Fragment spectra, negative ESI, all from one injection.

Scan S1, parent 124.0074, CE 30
m/z 59.0140 intensidad 19 <C2H3O2- (H3NOS lost)>, m/z 79.9573 intensidad 28, m/z 124.0069 intensidad 100 <precursor>
Call: Likely formula C2H7NO3S ([M-H]-, ion C2H6NO3S-). (p = 0.99). Observed at 70 s.
Structure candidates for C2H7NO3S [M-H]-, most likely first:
- Taurine, NCCS(=O)(=O)O (13%)
- dimethylsulfamic acid, CN(C)S(=O)(=O)O (7%)
- not listed (80%)

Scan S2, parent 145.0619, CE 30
m/z 59.0140 intensidad 61 <C2H3O2- (C3H6N2O lost)>, m/z 61.9888 intensidad 100, m/z 66.0100 intensidad 69, m/z 71.0505 intensidad 57 <C4H7O- (CH2N2O2 lost)>, m/z 101.8671 intensidad 43, m/z 117.0213 intensidad 44
Call: The ion is C5H9N2O3-. (p = 0.99). Observed at 71 s.

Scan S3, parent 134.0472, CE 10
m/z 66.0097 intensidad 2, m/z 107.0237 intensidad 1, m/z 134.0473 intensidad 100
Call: The ion is C5H4N5-. (p = 1.00). Observed at 80 s.

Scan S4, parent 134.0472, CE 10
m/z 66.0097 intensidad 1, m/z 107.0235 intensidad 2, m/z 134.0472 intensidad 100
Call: The ion is C5H4N5-. (p = 1.00). Observed at 85 s.

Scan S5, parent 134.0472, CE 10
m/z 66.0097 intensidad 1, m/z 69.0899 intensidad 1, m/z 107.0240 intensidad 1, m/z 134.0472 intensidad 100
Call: The ion is C5H4N5-. (p = 0.99). Observed at 90 s.

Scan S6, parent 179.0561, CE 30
m/z 71.0135 intensidad 26 <C3H3O2- (C3H8O4 lost)>, m/z 85.0298 intensidad 24 <C4H5O2- (C2H6O4 lost)>, m/z 86.9348 intensidad 22, m/z 87.0090 intensidad 76 <C3H3O3- (C3H8O3 lost)>, m/z 101.9947 intensidad 22, m/z 161.0457 intensidad 53 <C6H9O5- (H2O lost)>, m/z 179.0563 intensidad 100 <precursor>
Call: Likely formula C6H12O6 ([M-H]-, ion C6H11O6-). (p = 0.95). Observed at 91 s.
Structure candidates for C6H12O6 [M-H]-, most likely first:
- myo-Inositol, OC1C(O)C(O)C(O)C(O)C1O (34%)
- not listed (66%)

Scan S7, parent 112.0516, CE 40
m/z 58.0295 intensidad 1 <C2H4NO- (C2H2N2 lost)>, m/z 68.0017 intensidad 6 <C2N2O-•>, m/z 112.0517 intensidad 100 <precursor>
Call: Likely formula C4H7N3O ([M-H]-, ion C4H6N3O-). (p = 0.96). Observed at 94 s.

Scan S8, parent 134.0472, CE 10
m/z 65.9318 intensidad 1, m/z 66.0100 intensidad 1, m/z 107.0244 intensidad 1, m/z 107.0361 intensidad 1 <C4H3N4- (HCN lost)>, m/z 134.0473 intensidad 100 <precursor>
Call: The ion is C5H4N5-. (p = 1.00). Observed at 95 s.

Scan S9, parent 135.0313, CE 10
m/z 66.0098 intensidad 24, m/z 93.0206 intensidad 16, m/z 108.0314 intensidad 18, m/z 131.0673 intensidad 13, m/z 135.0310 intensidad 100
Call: The ion is C5H3N4O-. (p = 1.00). Observed at 99 s.

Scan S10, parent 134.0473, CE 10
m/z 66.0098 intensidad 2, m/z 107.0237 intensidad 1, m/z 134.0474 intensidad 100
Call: The ion is C5H4N5-. (p = 1.00). Observed at 101 s.

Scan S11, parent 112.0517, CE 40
m/z 68.0016 intensidad 6 <C2N2O-•>, m/z 68.9958 intensidad 1, m/z 112.0517 intensidad 100 <precursor>
Call: Likely formula C4H7N3O ([M-H]-, ion C4H6N3O-). (p = 0.98). Observed at 105 s.
Structure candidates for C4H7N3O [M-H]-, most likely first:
- 3-cyano-1,1-dimethylurea, CN(C)C(=O)NC#N (10%)
- Creatinine, CN1CC(=O)NC1=N (10%)
- not listed (80%)

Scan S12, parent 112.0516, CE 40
m/z 58.0300 intensidad 1 <C2H4NO- (C2H2N2 lost)>, m/z 68.0017 intensidad 6 <C2N2O-•>, m/z 69.0094 intensidad 1 <C2HN2O- (C2H5N lost)>, m/z 89.0776 intensidad 1, m/z 110.0355 intensidad 1, m/z 112.0518 intensidad 100 <precursor>
Call: Likely formula C4H7N3O ([M-H]-, ion C4H6N3O-). (p = 0.99). Observed at 116 s.
Structure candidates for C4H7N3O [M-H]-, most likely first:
- Creatinine, CN1CC(=O)NC1=N (16%)
- 3-cyano-1,1-dimethylurea, CN(C)C(=O)NC#N (16%)
- not listed (68%)

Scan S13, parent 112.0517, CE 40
m/z 50.9844 intensidad 1, m/z 58.0300 intensidad 1 <C2H4NO- (C2H2N2 lost)>, m/z 59.9606 intensidad 1, m/z 68.0018 intensidad 5 <C2N2O-•>, m/z 69.0097 intensidad 1 <C2HN2O- (C2H5N lost)>, m/z 73.9269 intensidad 1, m/z 83.0250 intensidad 1 <C3H3N2O- (CH3N lost)>, m/z 97.0854 intensidad 1, m/z 110.0364 intensidad 1, m/z 112.0520 intensidad 100 <precursor>
Call: Likely formula C4H7N3O ([M-H]-, ion C4H6N3O-). (p = 0.95). Observed at 126 s.
Structure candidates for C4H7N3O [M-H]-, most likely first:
- Creatinine, CN1CC(=O)NC1=N (16%)
- 3-cyano-1,1-dimethylurea, CN(C)C(=O)NC#N (16%)
- not listed (68%)

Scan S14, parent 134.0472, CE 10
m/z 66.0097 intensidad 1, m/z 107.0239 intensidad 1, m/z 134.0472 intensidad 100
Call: The ion is C5H4N5-. (p = 1.00). Observed at 127 s.

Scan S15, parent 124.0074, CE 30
m/z 59.0139 intensidad 25 <C2H3O2- (H3NOS lost)>, m/z 79.9579 intensidad 38, m/z 124.0076 intensidad 100 <precursor>
Call: Likely formula C2H7NO3S ([M-H]-, ion C2H6NO3S-). (p = 0.99). Observed at 140 s.
Structure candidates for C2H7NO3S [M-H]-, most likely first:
- Taurine, NCCS(=O)(=O)O (13%)
- dimethylsulfamic acid, CN(C)S(=O)(=O)O (7%)
- not listed (80%)

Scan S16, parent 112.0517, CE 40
m/z 68.0017 intensidad 7 <C2N2O-•>, m/z 69.0095 intensidad 1 <C2HN2O- (C2H5N lost)>, m/z 110.0359 intensidad 1, m/z 112.0518 intensidad 100 <precursor>
Call: Likely formula C4H7N3O ([M-H]-, ion C4H6N3O-). (p = 0.99). Observed at 142 s.
Structure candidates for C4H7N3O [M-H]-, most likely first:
- Creatinine, CN1CC(=O)NC1=N (16%)
- 3-cyano-1,1-dimethylurea, CN(C)C(=O)NC#N (16%)
- not listed (68%)

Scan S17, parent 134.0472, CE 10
m/z 107.0242 intensidad 1, m/z 107.0366 intensidad 1 <C4H3N4- (HCN lost)>, m/z 134.0473 intensidad 100 <precursor>
Call: The ion is C5H4N5-. (p = 1.00). Observed at 142 s.

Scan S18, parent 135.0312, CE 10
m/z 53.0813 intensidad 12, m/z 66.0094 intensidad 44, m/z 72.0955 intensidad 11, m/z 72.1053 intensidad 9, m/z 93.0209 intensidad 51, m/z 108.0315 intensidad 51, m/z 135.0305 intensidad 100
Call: The ion is C5H3N4O-. (p = 1.00). Observed at 150 s.

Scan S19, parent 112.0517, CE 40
m/z 68.0016 intensidad 5 <C2N2O-•>, m/z 68.0256 intensidad 1, m/z 69.0094 intensidad 1 <C2HN2O- (C2H5N lost)>, m/z 79.9435 intensidad 1, m/z 112.0518 intensidad 100 <precursor>
Call: Likely formula C4H7N3O ([M-H]-, ion C4H6N3O-). (p = 0.94). Observed at 154 s.

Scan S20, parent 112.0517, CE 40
m/z 58.0300 intensidad 1 <C2H4NO- (C2H2N2 lost)>, m/z 68.0015 intensidad 5 <C2N2O-•>, m/z 69.0095 intensidad 1 <C2HN2O- (C2H5N lost)>, m/z 112.0517 intensidad 100 <precursor>
Call: Likely formula C4H7N3O ([M-H]-, ion C4H6N3O-). (p = 0.98). Observed at 160 s.
Structure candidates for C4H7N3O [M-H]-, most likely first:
- Creatinine, CN1CC(=O)NC1=N (16%)
- 3-cyano-1,1-dimethylurea, CN(C)C(=O)NC#N (16%)
- not listed (68%)

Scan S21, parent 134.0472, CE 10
m/z 95.8833 intensidad 1, m/z 107.0241 intensidad 2, m/z 107.0367 intensidad 1 <C4H3N4- (HCN lost)>, m/z 132.1590 intensidad 1, m/z 134.0473 intensidad 100 <precursor>
Call: The ion is C5H4N5-. (p = 1.00). Observed at 163 s.

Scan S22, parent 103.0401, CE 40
m/z 57.0350 intensidad 75 <C3H5O- (CH2O2 lost)>, m/z 59.0139 intensidad 97 <C2H3O2- (C2H4O lost)>, m/z 59.8951 intensidad 67, m/z 59.9580 intensidad 63, m/z 73.0294 intensidad 74 <C3H5O2- (CH2O lost)>, m/z 103.0401 intensidad 100 <precursor>
Call: The ion is C4H7O3-. (p = 1.00). Observed at 181 s.

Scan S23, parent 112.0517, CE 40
m/z 56.9445 intensidad 1, m/z 60.0068 intensidad 1, m/z 68.0015 intensidad 6 <C2N2O-•>, m/z 69.0095 intensidad 1 <C2HN2O- (C2H5N lost)>, m/z 83.0192 intensidad 1, m/z 112.0517 intensidad 100 <precursor>
Call: Likely formula C4H7N3O ([M-H]-, ion C4H6N3O-). (p = 0.94). Observed at 198 s.

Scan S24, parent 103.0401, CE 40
m/z 57.0347 intensidad 100 <C3H5O- (CH2O2 lost)>, m/z 59.0140 intensidad 47 <C2H3O2- (C2H4O lost)>, m/z 85.0294 intensidad 36 <C4H5O2- (H2O lost)>, m/z 103.0408 intensidad 55 <precursor>
Call: The ion is C4H7O3-. (p = 1.00). Observed at 202 s.

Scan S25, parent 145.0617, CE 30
m/z 61.9884 intensidad 100, m/z 66.0099 intensidad 95, m/z 101.0726 intensidad 46 <C4H9N2O- (CO2 lost)>, m/z 118.0170 intensidad 51
Call: The ion is C5H9N2O3-. (p = 0.99). Observed at 203 s.

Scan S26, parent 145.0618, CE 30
m/z 61.9886 intensidad 100, m/z 66.0097 intensidad 57, m/z 101.0714 intensidad 38 <C4H9N2O- (CO2 lost)>, m/z 145.0618 intensidad 49 <precursor>
Call: The ion is C5H9N2O3-. (p = 0.96). Observed at 214 s.

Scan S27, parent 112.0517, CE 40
m/z 68.0016 intensidad 6 <C2N2O-•>, m/z 69.0098 intensidad 1 <C2HN2O- (C2H5N lost)>, m/z 110.0360 intensidad 1, m/z 112.0516 intensidad 100 <precursor>
Call: Likely formula C4H7N3O ([M-H]-, ion C4H6N3O-). (p = 0.99). Observed at 216 s.
Structure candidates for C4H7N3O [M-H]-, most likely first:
- Creatinine, CN1CC(=O)NC1=N (16%)
- 3-cyano-1,1-dimethylurea, CN(C)C(=O)NC#N (16%)
- not listed (68%)

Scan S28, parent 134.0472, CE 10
m/z 66.0098 intensidad 2, m/z 68.9255 intensidad 1, m/z 107.0236 intensidad 1, m/z 107.0369 intensidad 1 <C4H3N4- (HCN lost)>, m/z 134.0473 intensidad 100 <precursor>
Call: The ion is C5H4N5-. (p = 1.00). Observed at 216 s.

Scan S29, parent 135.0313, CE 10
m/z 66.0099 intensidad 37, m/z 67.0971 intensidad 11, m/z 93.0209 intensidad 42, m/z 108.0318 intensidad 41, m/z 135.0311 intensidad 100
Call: The ion is C5H3N4O-. (p = 1.00). Observed at 220 s.

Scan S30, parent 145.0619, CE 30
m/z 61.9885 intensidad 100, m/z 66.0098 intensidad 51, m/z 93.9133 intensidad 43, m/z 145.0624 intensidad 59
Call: The ion is C5H9N2O3-. (p = 1.00). Observed at 223 s.

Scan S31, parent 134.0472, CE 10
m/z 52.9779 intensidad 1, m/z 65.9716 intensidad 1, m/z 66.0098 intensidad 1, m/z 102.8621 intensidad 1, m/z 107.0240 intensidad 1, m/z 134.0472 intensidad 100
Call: The ion is C5H4N5-. (p = 1.00). Observed at 226 s.

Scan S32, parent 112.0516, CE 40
m/z 51.9107 intensidad 1, m/z 58.0298 intensidad 1 <C2H4NO- (C2H2N2 lost)>, m/z 68.0016 intensidad 7 <C2N2O-•>, m/z 86.9637 intensidad 1, m/z 110.0359 intensidad 1, m/z 112.0517 intensidad 100 <precursor>
Call: Likely formula C4H7N3O ([M-H]-, ion C4H6N3O-). (p = 0.98). Observed at 227 s.
Structure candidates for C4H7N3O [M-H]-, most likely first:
- Creatinine, CN1CC(=O)NC1=N (16%)
- 3-cyano-1,1-dimethylurea, CN(C)C(=O)NC#N (16%)
- not listed (68%)

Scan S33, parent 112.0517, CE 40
m/z 68.0017 intensidad 5 <C2N2O-•>, m/z 69.0096 intensidad 1 <C2HN2O- (C2H5N lost)>, m/z 112.0518 intensidad 100 <precursor>
Call: Likely formula C4H7N3O ([M-H]-, ion C4H6N3O-). (p = 0.99). Observed at 233 s.
Structure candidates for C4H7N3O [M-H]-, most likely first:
- 3-cyano-1,1-dimethylurea, CN(C)C(=O)NC#N (19%)
- Creatinine, CN1CC(=O)NC1=N (13%)
- not listed (68%)

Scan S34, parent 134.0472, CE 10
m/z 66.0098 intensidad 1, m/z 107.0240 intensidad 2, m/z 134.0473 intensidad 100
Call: The ion is C5H4N5-. (p = 1.00). Observed at 237 s.

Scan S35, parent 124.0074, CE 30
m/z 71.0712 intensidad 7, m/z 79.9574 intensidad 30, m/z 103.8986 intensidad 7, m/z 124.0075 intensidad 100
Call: Likely formula C2H7NO3S ([M-H]-, ion C2H6NO3S-). (p = 0.94). Observed at 239 s.
Structure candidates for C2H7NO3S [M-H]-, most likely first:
- Taurine, NCCS(=O)(=O)O (49%)
- dimethylsulfamic acid, CN(C)S(=O)(=O)O (4%)
- N-hydroxyethanesulfonimidic acid, CCS(=O)(O)=NO (3%)
- not listed (44%)

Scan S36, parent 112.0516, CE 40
m/z 58.0299 intensidad 1 <C2H4NO- (C2H2N2 lost)>, m/z 68.0016 intensidad 6 <C2N2O-•>, m/z 69.0095 intensidad 1 <C2HN2O- (C2H5N lost)>, m/z 110.0358 intensidad 1, m/z 112.0517 intensidad 100 <precursor>
Call: Likely formula C4H7N3O ([M-H]-, ion C4H6N3O-). (p = 0.99). Observed at 245 s.
Structure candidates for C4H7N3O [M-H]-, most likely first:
- Creatinine, CN1CC(=O)NC1=N (16%)
- 3-cyano-1,1-dimethylurea, CN(C)C(=O)NC#N (16%)
- not listed (68%)

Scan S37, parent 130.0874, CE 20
m/z 58.0790 intensidad 5, m/z 61.9883 intensidad 9, m/z 88.0404 intensidad 11 <C3H6NO2- (C3H6 lost)>, m/z 89.0551 intensidad 5, m/z 130.0873 intensidad 100 <precursor>
Call: The ion is C6H12NO2-. (p = 0.93). Observed at 248 s.

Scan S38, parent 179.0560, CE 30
m/z 54.0742 intensidad 15, m/z 59.0138 intensidad 30 <C2H3O2- (C4H8O4 lost)>, m/z 75.0089 intensidad 35 <C2H3O3- (C4H8O3 lost)>, m/z 87.0088 intensidad 60 <C3H3O3- (C3H8O3 lost)>, m/z 105.1311 intensidad 19, m/z 161.0457 intensidad 24 <C6H9O5- (H2O lost)>, m/z 179.0564 intensidad 100 <precursor>
Call: Likely formula C6H12O6 ([M-H]-, ion C6H11O6-). (p = 0.92). Observed at 249 s.
Structure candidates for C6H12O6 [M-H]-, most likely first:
- 2,3,4,5-tetrahydroxyhexanoic acid, CC(O)C(O)C(O)C(O)C(=O)O (25%)
- myo-Inositol, OC1C(O)C(O)C(O)C(O)C1O (20%)
- not listed (55%)

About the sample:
Instrument: Thermo Orbitrap Exploris 120
Preparation in this study: 25 mg colon homogenized in 80% methanol, extracted at -20°C, dried, reconstituted; HILIC (Atlantis BEH Z-HILIC) LC-MS on Orbitrap Exploris 120, negative ESI, m/z 70-1050; pooled QC.
Method: QC scan range m/z 70-1050
Run type: pooled QC
This injection: chromatography: HILIC; Atlantis Premier BEH Z-HILIC Column (2.1 × 100 mm, 1.7 μm); material: Colon
Title: Untargeted metabolomics of the colon tissues from TIGARf/f mice and TIGARf/fVil1-Cre mice
Accession: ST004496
